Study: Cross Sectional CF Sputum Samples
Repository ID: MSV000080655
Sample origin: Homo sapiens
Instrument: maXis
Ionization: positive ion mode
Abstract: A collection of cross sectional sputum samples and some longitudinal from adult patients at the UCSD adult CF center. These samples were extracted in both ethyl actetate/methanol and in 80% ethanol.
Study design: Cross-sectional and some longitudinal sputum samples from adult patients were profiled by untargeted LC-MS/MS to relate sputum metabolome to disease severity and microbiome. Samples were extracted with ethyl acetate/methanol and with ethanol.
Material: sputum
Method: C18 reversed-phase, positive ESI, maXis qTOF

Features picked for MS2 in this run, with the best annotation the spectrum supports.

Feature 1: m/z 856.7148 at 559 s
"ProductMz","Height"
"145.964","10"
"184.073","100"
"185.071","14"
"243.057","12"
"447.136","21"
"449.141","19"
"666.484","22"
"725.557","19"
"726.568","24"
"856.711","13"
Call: Lipid: PC O-42:2 (C50H98NO7P, [M+H]+). Sum composition; the individual chains are not resolved.
Annotated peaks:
- 856.711: C50H99NO7P+ precursor
- 145.964: C3HNO4P+

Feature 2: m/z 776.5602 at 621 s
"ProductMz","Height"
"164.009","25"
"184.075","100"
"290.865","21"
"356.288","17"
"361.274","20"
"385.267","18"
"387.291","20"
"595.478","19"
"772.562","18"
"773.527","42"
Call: The ion is best explained as C45H79NO7P+.
Annotated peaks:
- 387.291: C25H39O3+
- 361.274: C23H37O3+

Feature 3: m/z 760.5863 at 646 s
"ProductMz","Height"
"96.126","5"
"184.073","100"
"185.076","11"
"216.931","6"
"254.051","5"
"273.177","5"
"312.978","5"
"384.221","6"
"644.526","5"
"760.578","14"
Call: [M+H]+ of PC 34:1, C42H82NO8P (rule-based lipid annotation).
Annotated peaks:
- 760.578: C42H83NO8P+ precursor
- 644.526: C40H70NO5+ loss of C2H13O3P

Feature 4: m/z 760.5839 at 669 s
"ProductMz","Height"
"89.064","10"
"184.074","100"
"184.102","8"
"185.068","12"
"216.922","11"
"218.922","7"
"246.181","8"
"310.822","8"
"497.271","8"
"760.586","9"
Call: [M+H]+ of PC 34:1, C42H82NO8P (rule-based lipid annotation).
Annotated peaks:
- 760.586: C42H83NO8P+ precursor
- 185.068: C8H11NO4+•

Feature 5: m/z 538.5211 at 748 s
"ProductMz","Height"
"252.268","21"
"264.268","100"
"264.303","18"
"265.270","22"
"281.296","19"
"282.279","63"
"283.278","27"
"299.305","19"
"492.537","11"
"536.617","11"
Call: [M+H]+ of Cer 18:1;O2/16:0, C34H67NO3 (rule-based lipid annotation).
Annotated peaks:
- 282.279: C18H36NO+
- 264.268: C18H34N+
- 252.268: C17H34N+

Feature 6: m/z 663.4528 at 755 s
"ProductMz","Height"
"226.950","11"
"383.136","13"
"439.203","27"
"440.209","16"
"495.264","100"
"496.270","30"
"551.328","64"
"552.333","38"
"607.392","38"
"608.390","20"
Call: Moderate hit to Tris(2,4-di-tert-butylphenyl)phosphate, CC(C)(C)c1ccc(OP(=O)(Oc2ccc(C(C)(C)C)cc2C(C)(C)C)Oc2ccc(C(C)(C)C)cc2C(C)(C)C)c(C(C)(C)C)c1; C42H63O4P as [M+H]+. The formula is firmer than the structure.
Annotated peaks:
- 607.392: C38H56O4P+ loss of C4H8
- 552.333: C34H49O4P+•
- 551.328: C34H48O4P+ loss of C8H16
- 495.264: C30H40O4P+ loss of C12H24
- 440.209: C26H33O4P+•
- 439.203: C26H32O4P+
